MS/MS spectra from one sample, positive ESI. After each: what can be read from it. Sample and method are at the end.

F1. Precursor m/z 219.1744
'119.0853': 79 [C9H11+]
'121.1009': 85 [C9H13+]
'133.1008': 115 [C10H13+]
'161.0964': 53 [C11H13O+]
'161.1321': 80 [C12H17+]
'170.1084': 40
'175.1473': 47 [C13H19+]
'187.1099': 46
'188.1190': 54
'203.1429': 1000 [C14H19O+]
'219.1743': 794 [C15H23O+ precursor]
Identity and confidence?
Ion formula C15H23O+; adduct and structure open. Likely class: Benzene and substituted derivatives. RT 883 s.

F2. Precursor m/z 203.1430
'81.0695': 207 [C6H9+]
'107.0487': 1000 [C7H7O+]
'121.0639': 55 [C8H9O+]
'133.0644': 132 [C9H9O+]
'135.0799': 470 [C9H11O+]
What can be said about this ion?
Ion formula C14H19O+; adduct and structure open. Possibly formed in the source. RT 886 s.

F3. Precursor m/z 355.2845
'81.0695': 861 [C6H9+]
'83.0851': 286 [C6H11+]
'91.0538': 114 [C7H7+]
'93.0694': 300 [C7H9+]
'95.0851': 1000 [C7H11+]
'97.0643': 135 [C6H9O+]
'97.1007': 262 [C7H13+]
'105.0694': 130 [C8H9+]
'107.0850': 311 [C8H11+]
'109.1007': 752 [C8H13+]
'111.0800': 87 [C7H11O+]
'111.1162': 91 [C8H15+]
'119.0850': 265 [C9H11+]
'121.1007': 564 [C9H13+]
'123.1164': 431 [C9H15+]
'133.1007': 394 [C10H13+]
'135.1163': 322 [C10H15+]
'137.1320': 204 [C10H17+]
'147.1164': 323 [C11H15+]
'149.1321': 313 [C11H17+]
'151.1477': 117 [C11H19+]
'161.1321': 414 [C12H17+]
'163.1477': 360 [C12H19+]
'165.1637': 79 [C12H21+]
'175.1478': 326 [C13H19+]
'189.1635': 180 [C14H21+]
'245.2260': 407 [C18H29+]
'263.2368': 348 [C18H31O+]
Best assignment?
Ion formula C21H39O4+; adduct and structure open. RT 887 s.

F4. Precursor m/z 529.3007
'81.0693': 160 [C6H9+]
'93.0696': 95 [C7H9+]
'95.0850': 203 [C7H11+]
'97.9956': 42
'107.0853': 83 [C8H11+]
'109.1009': 153 [C8H13+]
'119.0851': 64 [C9H11+]
'121.1008': 125 [C9H13+]
'123.1163': 126 [C9H15+]
'131.0851': 73 [C10H11+]
'133.1008': 90 [C10H13+]
'135.1161': 135 [C10H15+]
'137.1314': 53 [C10H17+]
'141.0176': 94 [C6H5O4+]
'145.1011': 69 [C11H13+]
'149.1322': 151 [C11H17+]
'159.1160': 131 [C12H15+]
'161.1325': 83 [C12H17+]
'163.1478': 66 [C12H19+]
'173.1325': 132 [C13H17+]
'187.1485': 80
'201.1661': 57
'243.2105': 215 [C18H27+]
'261.2212': 1000 [C18H29O+]
'279.2326': 61
'335.2587': 113
Best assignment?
Likely formula C27H44O10 ([M+H]+, ion C27H45O10+). RT 896 s.

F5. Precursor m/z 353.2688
'81.0694': 1000 [C6H9+]
'91.0538': 149 [C7H7+]
'93.0694': 678 [C7H9+]
'95.0850': 992 [C7H11+]
'105.0695': 199 [C8H9+]
'107.0851': 529 [C8H11+]
'109.1007': 804 [C8H13+]
'117.0694': 87 [C9H9+]
'119.0851': 236 [C9H11+]
'121.1007': 746 [C9H13+]
'123.1163': 382 [C9H15+]
'131.0850': 385 [C10H11+]
'133.1006': 334 [C10H13+]
'135.1164': 661 [C10H15+]
'137.1323': 104 [C10H17+]
'145.1008': 385 [C11H13+]
'147.1166': 310 [C11H15+]
'149.1321': 604 [C11H17+]
'159.1165': 346 [C12H15+]
'161.1322': 287 [C12H17+]
'163.1476': 246 [C12H19+]
'173.1322': 404 [C13H17+]
'175.1473': 104 [C13H19+]
'177.1634': 126 [C13H21+]
'187.1476': 265 [C14H19+]
'201.1624': 106
'243.2104': 304 [C18H27+]
'261.2212': 690 [C18H29O+]
Identity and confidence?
Ion formula C21H37O4+; adduct and structure open. Possibly formed in the source. RT 898 s.

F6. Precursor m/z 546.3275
'81.0694': 228 [C6H9+]
'93.0694': 119 [C7H9+]
'95.0850': 224 [C7H11+]
'105.0696': 57 [C8H9+]
'107.0850': 151 [C8H11+]
'109.1006': 234 [C8H13+]
'119.0850': 69 [C9H11+]
'121.1007': 274 [C9H13+]
'123.1163': 179 [C9H15+]
'131.0850': 116 [C10H11+]
'133.1008': 103 [C10H13+]
'135.1163': 262 [C10H15+]
'137.1322': 59 [C10H17+]
'141.0179': 60 [C6H5O4+]
'145.1006': 90 [C11H13+]
'147.1165': 139 [C11H15+]
'149.1319': 267 [C11H17+]
'159.1165': 170 [C12H15+]
'161.1321': 155 [C12H17+]
'163.1478': 160 [C12H19+]
'173.1322': 213 [C13H17+]
'175.1479': 68 [C13H19+]
'177.1632': 59 [C13H21+]
'187.1479': 151 [C14H19+]
'243.2106': 269 [C18H27+]
'261.2212': 1000 [C18H29O+]
'279.2330': 66
'335.2586': 153
What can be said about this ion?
Likely formula C27H44O10 ([M+NH4]+, ion C27H48NO10+). Likely class: Fatty Acyls. RT 898 s.

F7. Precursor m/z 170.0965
'92.0491': 468 [C6H6N+]
'93.0569': 1000 [C6H7N+•]
'152.0618': 70
'153.0696': 103 [C12H9+]
'170.0964': 673 [C12H12N+ precursor]
Which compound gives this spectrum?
Ion formula C12H12N+; adduct and structure open. RT 898 s.

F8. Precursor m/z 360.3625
'80.9776': 57
'84.0807': 50 [C5H10N+]
'84.9556': 57
'91.0537': 575 [C7H7+]
'114.0864': 55
'268.2998': 1000 [C18H38N+]
'296.9833': 56
'360.3624': 753 [C25H46N+ precursor]
Best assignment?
Ion formula C25H46N+; adduct and structure open. RT 903 s.

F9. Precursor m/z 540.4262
'102.0907': 60 [C5H12NO+]
'123.1162': 134 [C9H15+]
'283.2628': 391 [C18H35O2+]
'340.3206': 1000 [C21H42NO2+]
'366.3366': 50
What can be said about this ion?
Ion formula C31H58NO6+; adduct and structure open. RT 906 s.

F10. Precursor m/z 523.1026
'104.1068': 150
'121.0279': 1000 [C7H5O2+]
'146.8490': 60
'184.0729': 95
'185.0770': 86
'230.0479': 69
'403.0811': 129
'505.0910': 125 [C30H17O8+]
Which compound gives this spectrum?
Likely formula C30H18O9 ([M+H]+, ion C30H19O9+). RT 908 s.

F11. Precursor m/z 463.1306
'91.0573': 72 [C4H11S+]
'98.9840': 49
'167.0554': 90
'169.0349': 45
'223.0637': 303
'225.0429': 568
'227.0222': 103
'283.0303': 127
'285.0100': 190
'299.0619': 1000
'359.0270': 53
Annotation?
Ion formula C23H22F3N2O3S+; adduct and structure open. RT 910 s.

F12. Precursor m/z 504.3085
'81.0697': 135 [C6H9+]
'91.0541': 58 [C7H7+]
'93.0695': 140 [C7H9+]
'95.0852': 195 [C7H11+]
'107.0850': 89 [C8H11+]
'109.1003': 81 [C8H13+]
'119.0856': 100 [C9H11+]
'121.1007': 90 [C9H13+]
'131.0846': 83 [C10H11+]
'133.9858': 56
'161.1328': 70 [C12H17+]
'233.1537': 167 [C15H21O2+]
'276.0304': 60
'339.2313': 116 [C23H31O2+]
'363.2889': 1000 [C23H39O3+]
'497.0125': 56
Which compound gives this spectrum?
Level 3: LPE 20:3 | C25H46NO7P | [M+H]+. The chain is known only by its carbons and double bonds. RT 911 s.

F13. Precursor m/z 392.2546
'207.1129': 655 [C11H15N2O2+]
'224.1395': 450 [C11H18N3O2+]
'290.1864': 100
'308.1972': 1000 [C18H28O4+•]
'374.2443': 495
Which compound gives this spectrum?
Likely formula C21H33N3O4 ([M+H]+, ion C21H34N3O4+). RT 915 s.
Chance of each structure for C21H33N3O4 [M+H]+: CC(C)(C)C(=O)Nc1cc(NC(=O)C(C)(C)C)c(O)c(NC(=O)C(C)(C)C)c1 (in silico) (0.04) | CC(C)CC(=O)Nc1cc(NC(=O)CC(C)C)c(O)c(NC(=O)CC(C)C)c1 (in silico) (0.04) | CCCCC(=O)Nc1cc(NC(=O)CCCC)c(O)c(NC(=O)CCCC)c1 (in silico) (0.03) | something else (0.89)

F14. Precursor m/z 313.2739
'81.0694': 553 [C6H9+]
'83.0851': 378 [C6H11+]
'85.1007': 869 [C6H13+]
'89.0592': 210
'93.0692': 43 [C7H9+]
'95.0850': 1000 [C7H11+]
'97.1007': 266 [C7H13+]
'103.0749': 100 [C5H11O2+]
'107.0850': 58 [C8H11+]
'109.1007': 429 [C8H13+]
'117.0905': 73 [C6H13O2+]
'123.1162': 146 [C9H15+]
'313.2739': 144 [C19H37O3+ precursor]
Which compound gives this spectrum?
Ion formula C19H37O3+; adduct and structure open. RT 919 s.

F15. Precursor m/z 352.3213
'81.0694': 1000 [C6H9+]
'95.0854': 965 [C7H11+]
'109.1003': 862 [C8H13+]
'244.9628': 460
'291.1789': 468
Best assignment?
Ion formula C22H42NO2+; adduct and structure open. RT 928 s.

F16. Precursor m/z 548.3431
'81.0697': 362 [C6H9+]
'83.0853': 145 [C6H11+]
'93.0698': 87 [C7H9+]
'95.0853': 436 [C7H11+]
'97.1010': 121 [C7H13+]
'105.0698': 61 [C8H9+]
'107.0853': 129 [C8H11+]
'109.1009': 423 [C8H13+]
'119.0853': 130 [C9H11+]
'121.1010': 264 [C9H13+]
'123.1166': 343 [C9H15+]
'133.1009': 203 [C10H13+]
'135.1167': 196 [C10H15+]
'137.1322': 186 [C10H17+]
'141.0182': 94 [C6H5O4+]
'147.1166': 174 [C11H15+]
'149.1323': 212 [C11H17+]
'151.1479': 130 [C11H19+]
'161.1322': 285 [C12H17+]
'163.1479': 252 [C12H19+]
'165.1638': 129 [C12H21+]
'175.1480': 271 [C13H19+]
'177.1636': 55 [C13H21+]
'179.1792': 85 [C13H23+]
'189.1635': 118 [C14H21+]
'245.2261': 971 [C18H29+]
'263.2367': 1000 [C18H31O+]
'337.2735': 868 [C21H37O3+]
Annotation?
Likely formula C27H46O10 ([M+NH4]+, ion C27H50NO10+). Likely class: Fatty Acyls. RT 937 s.

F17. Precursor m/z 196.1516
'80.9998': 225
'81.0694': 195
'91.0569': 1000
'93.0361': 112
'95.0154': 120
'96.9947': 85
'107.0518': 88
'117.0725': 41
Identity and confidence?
Not annotated. RT 940 s.

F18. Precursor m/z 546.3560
'86.0961': 47 [C5H12N+]
'104.1065': 259 [C5H14NO+]
'123.1165': 64 [C9H15+]
'184.0732': 1000 [C5H15NO4P+]
'473.4204': 111
Identity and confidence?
Lipid: LPC 20:3 (C28H52NO7P, [M+H]+). The chain is known only by its carbons and double bonds. RT 945 s.

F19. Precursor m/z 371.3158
'83.0487': 99 [C5H7O+]
'101.0592': 1000 [C5H9O2+]
'111.0435': 830 [C6H7O2+]
'129.0541': 871 [C6H9O3+]
'147.0647': 503 [C6H11O4+]
'285.0111': 58
Which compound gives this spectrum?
[M+H]+, C22H42O4, C(CCCC(=O)OCC(CC)CCCC)C(=O)OCC(CC)CCCC, Di(2-ethylhexyl) adipate [level 2]. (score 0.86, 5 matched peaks). RT 945 s.

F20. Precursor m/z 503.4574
'123.1161': 298 [C9H15+]
'364.3204': 278 [C23H42NO2+]
'430.3675': 1000 [C28H48NO2+]
'503.4560': 244 [C32H59N2O2+ precursor]
Annotation?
Formula only (level 4): C32H58N2O2, [M+H]+. RT 948 s.

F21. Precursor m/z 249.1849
'118.0772': 88
'137.0592': 382 [C8H9O2+]
'161.0960': 92 [C11H13O+]
'175.1111': 60 [C12H15O+]
'193.1221': 1000 [C12H17O2+]
'249.1849': 190 [C16H25O2+ precursor]
What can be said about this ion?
Ion formula C16H25O2+; adduct and structure open. RT 951 s.

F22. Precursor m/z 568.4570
'102.0910': 66 [C5H12NO+]
'123.1165': 150 [C9H15+]
'311.2941': 426 [C20H39O2+]
'368.3519': 1000 [C23H46NO2+]
'394.3682': 47
Identity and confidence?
Likely formula C33H61NO6 ([M+H]+, ion C33H62NO6+). RT 952 s.
Chance of each structure for C33H61NO6 [M+H]+: CCCCCCCCCCCCCCCCCC(=O)OCCN1C(C)(C)CC(OC(=O)CCC(=O)O)CC1(C)C (in silico) (0.22) | something else (0.78)

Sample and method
Species: Sorghum bicolor
Mass spectrometer: Orbitrap Fusion
Material: root
Method: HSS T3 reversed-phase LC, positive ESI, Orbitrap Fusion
Strain: accession PI56
Dataset: Sorghum Root Metabolomics
